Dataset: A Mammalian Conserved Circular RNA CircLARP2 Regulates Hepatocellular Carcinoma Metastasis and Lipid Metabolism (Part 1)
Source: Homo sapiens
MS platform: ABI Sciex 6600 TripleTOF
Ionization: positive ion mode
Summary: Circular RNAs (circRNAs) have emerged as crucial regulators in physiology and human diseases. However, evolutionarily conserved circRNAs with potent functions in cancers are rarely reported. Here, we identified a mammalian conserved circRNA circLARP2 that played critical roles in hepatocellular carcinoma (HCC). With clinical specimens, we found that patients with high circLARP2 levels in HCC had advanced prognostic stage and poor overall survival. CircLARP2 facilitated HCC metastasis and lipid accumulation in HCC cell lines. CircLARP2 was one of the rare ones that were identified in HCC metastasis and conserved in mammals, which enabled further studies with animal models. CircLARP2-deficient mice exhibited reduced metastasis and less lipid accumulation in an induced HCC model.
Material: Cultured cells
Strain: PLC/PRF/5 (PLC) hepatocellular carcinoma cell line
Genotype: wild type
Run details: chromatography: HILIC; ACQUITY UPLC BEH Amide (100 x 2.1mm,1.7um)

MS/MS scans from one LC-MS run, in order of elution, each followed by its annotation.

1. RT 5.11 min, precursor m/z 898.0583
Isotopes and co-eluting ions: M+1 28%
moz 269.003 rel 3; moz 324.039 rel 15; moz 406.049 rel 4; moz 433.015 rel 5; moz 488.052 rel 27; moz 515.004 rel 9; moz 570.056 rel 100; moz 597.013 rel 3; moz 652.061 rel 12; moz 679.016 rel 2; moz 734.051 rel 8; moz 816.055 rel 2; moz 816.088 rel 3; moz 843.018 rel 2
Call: Unassigned.

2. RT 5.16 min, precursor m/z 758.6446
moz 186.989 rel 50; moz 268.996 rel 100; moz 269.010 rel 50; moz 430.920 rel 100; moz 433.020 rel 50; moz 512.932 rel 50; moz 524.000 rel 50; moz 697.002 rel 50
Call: No annotation.

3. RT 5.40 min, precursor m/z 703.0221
moz 104.992 rel 8; moz 128.954 rel 9 label CF2O3P+; moz 186.997 rel 7; moz 269.000 rel 8; moz 292.960 rel 100; moz 374.964 rel 48; moz 456.963 rel 40; moz 538.966 rel 18; moz 620.970 rel 2; moz 644.920 rel 4
Call: Formula only (level 4): ion C19H22F2O24P+; adduct uncertain.

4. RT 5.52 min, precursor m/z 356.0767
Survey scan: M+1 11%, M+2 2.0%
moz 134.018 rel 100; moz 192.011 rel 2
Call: No annotation.

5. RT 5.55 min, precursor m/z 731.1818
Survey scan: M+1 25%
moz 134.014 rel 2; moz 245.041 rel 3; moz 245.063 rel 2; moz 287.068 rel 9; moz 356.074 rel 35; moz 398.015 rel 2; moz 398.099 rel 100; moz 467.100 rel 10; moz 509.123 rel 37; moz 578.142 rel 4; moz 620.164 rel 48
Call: Unknown.

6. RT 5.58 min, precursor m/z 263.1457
moz 44.049 rel 4 label C2H6N+; moz 90.053 rel 39; moz 132.076 rel 100 label C4H10N3O2+
Call: The ion is C8H19N6O4+.

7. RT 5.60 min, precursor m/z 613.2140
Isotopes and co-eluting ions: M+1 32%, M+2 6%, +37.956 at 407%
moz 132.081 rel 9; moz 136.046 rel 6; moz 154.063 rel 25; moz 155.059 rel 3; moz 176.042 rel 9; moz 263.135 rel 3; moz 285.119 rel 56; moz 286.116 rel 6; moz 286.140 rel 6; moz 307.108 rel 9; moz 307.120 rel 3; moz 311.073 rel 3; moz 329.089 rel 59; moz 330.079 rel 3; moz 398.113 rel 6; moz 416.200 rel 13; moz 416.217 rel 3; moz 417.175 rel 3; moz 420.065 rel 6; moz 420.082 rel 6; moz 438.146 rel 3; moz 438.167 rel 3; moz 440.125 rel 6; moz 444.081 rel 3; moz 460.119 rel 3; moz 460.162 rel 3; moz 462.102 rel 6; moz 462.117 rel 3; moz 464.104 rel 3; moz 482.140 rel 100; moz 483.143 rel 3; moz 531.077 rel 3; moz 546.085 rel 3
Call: Unassigned.

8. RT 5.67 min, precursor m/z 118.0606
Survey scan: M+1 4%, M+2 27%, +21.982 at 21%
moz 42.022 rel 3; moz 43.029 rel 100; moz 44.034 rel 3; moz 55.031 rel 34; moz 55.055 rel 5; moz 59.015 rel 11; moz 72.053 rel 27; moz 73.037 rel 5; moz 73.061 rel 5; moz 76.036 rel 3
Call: C3H8N3O2+; most likely C3H7N3O2 as [M+H]+. No structure assigned.

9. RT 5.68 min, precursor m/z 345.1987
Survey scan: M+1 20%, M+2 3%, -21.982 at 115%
moz 104.991 rel 3; moz 125.022 rel 100; moz 162.112 rel 6 label C7H16NO3+; moz 184.095 rel 97
Call: The ion is C14H30N2NaO6+. Another ion of the same compound would help confirm this.

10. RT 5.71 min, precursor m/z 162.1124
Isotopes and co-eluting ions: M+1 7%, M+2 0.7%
moz 41.038 rel 3; moz 43.017 rel 90 label C2H3O+; moz 44.048 rel 8 label C2H6N+; moz 45.058 rel 4; moz 57.033 rel 26 label C3H5O+; moz 58.064 rel 16 label C3H8N+; moz 59.073 rel 14; moz 60.081 rel 95 label C3H10N+; moz 85.029 rel 100 label C4H5O2+ (loss of C3H11NO); moz 102.091 rel 79 label C5H12NO+ (loss of C2H4O2); moz 103.039 rel 69 label C4H7O3+ (loss of C3H9N); moz 162.111 rel 14 label C7H16NO3+ precursor
Call: The ion is C7H16NO3+.

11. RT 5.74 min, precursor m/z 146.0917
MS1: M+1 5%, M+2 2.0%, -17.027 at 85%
moz 41.039 rel 9 label C3H5+; moz 43.018 rel 100 label C2H3O+; moz 43.031 rel 22; moz 44.016 rel 9; moz 45.033 rel 83 label C2H5O+; moz 55.055 rel 4; moz 56.050 rel 9 label C3H6N+ (loss of C2H6N2O2); moz 58.064 rel 18 label C3H8N+ (loss of C2H4N2O2); moz 59.068 rel 4; moz 59.073 rel 4; moz 60.053 rel 9; moz 68.051 rel 4; moz 69.034 rel 38 label C4H5O+ (loss of CH7N3O); moz 72.085 rel 18; moz 83.055 rel 4; moz 84.079 rel 4; moz 86.059 rel 74 label C4H8NO+ (loss of CH4N2O); moz 87.044 rel 64 label C4H7O2+ (piece *CCCC(=O)O); moz 111.048 rel 4
Call: Level 2: 4-guanidinobutanoic acid | C5H11N3O2 | [M+H]+ | NC(N)=NCCCC(=O)O

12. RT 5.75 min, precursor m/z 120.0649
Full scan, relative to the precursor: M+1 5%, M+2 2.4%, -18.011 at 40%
moz 46.029 rel 2; moz 56.049 rel 100 label C3H6N+ (loss of CH2O2 + H2O); moz 57.032 rel 15 label C3H5O+ (loss of CH5NO2); moz 74.060 rel 17 label C3H8NO+ (loss of CH2O2)
Call: C4H10NO3+; most likely C4H9NO3 as [M+H]+. No structure assigned. Likely class: Carboxylic acids and derivatives.
Candidates for C4H9NO3 [M+H]+, with the chance of each: threonine, CC(O)C(N)C(=O)O: 0.49 | N-(1,1-dihydroxypropan-2-yl)formamide, CC(NC=O)C(O)O: 0.04 | N-(1,2-dihydroxypropyl)formamide, CC(O)C(O)NC=O: 0.03 | something else: 0.44

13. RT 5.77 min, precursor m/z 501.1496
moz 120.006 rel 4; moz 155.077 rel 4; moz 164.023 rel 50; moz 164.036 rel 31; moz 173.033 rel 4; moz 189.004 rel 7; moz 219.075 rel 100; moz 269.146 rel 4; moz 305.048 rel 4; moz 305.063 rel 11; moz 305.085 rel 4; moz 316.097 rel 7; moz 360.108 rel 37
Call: No confident match or formula.

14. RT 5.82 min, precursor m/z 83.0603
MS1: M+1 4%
moz 41.909 rel 3; moz 42.035 rel 100 label C2H4N+ (loss of C2H3N); moz 43.040 rel 10; moz 54.036 rel 10; moz 56.054 rel 55; moz 66.034 rel 16 label C4H4N+ (loss of NH3); moz 83.062 rel 45 label C4H7N2+ precursor
Call: The ion is C4H7N2+. May be an in-source fragment.

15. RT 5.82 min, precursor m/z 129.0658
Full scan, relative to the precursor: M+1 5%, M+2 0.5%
moz 56.050 rel 24 label C3H6N+ (loss of C2H3NO2); moz 66.033 rel 7 label C4H4N+ (loss of CH5NO2); moz 83.059 rel 100 label C4H7N2+ (loss of CH2O2)
Call: The ion is C5H9N2O2+.
Candidates, with the chance of each: Glutamine, NC(=O)CCC(N)C(=O)O as [M+H-H2O]+: 0.30 | 2-Amino-4-cyanobutanoic acid, N#CCCC(N)C(=O)O as [M+H]+: 0.17 | 5-amino-3,4-dihydro-2H-pyrrole-2-carboxylic acid, NC1=NC(C(=O)O)CC1 as [M+H]+: 0.06 | something else: 0.47

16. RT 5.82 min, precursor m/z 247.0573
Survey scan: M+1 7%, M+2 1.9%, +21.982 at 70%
moz 57.034 rel 4 label C3H5O+; moz 80.972 rel 5; moz 83.058 rel 3; moz 98.984 rel 100 label H4O4P+
Call: The ion is C6H16O8P+.
Candidates for C6H15O8P [M+H]+, with the chance of each: glycero-3-phospho-(1'-glycerol), O=P(O)(OCC(O)CO)OCC(O)CO: 0.22 | O=P(O)(OCC(O)CO)OC(CO)CO: 0.05 | something else: 0.73

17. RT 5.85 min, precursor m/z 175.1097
moz 70.066 rel 100 label C4H8N+
Call: The ion is C7H15N2O3+. Likely class: Carboxylic acids and derivatives.
Candidates, with the chance of each: N-acetylproline, CC(=O)N1CCCC1C(=O)O as [M+NH4]+: 0.21 | N-Alpha-Acetyl-Ornithine, CC(=O)NC(CCCN)C(=O)O as [M+H]+: 0.07 | something else: 0.72

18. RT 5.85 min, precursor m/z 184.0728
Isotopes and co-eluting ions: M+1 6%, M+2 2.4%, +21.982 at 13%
moz 45.031 rel 25; moz 56.044 rel 3; moz 56.049 rel 6 label C3H6N+; moz 58.063 rel 3; moz 60.080 rel 9 label C3H10N+; moz 70.067 rel 6; moz 71.073 rel 29; moz 80.973 rel 16 label H2O3P+; moz 86.097 rel 76 label C5H12N+ (loss of H3PO4); moz 98.983 rel 100 label H4O4P+ (loss of C5H11N); moz 104.111 rel 9; moz 104.116 rel 3; moz 124.998 rel 96 label C2H6O4P+ (loss of C3H9N); moz 166.054 rel 6; moz 166.065 rel 9; moz 184.072 rel 9 label C5H15NO4P+ precursor
Call: The ion is C5H15NO4P+.
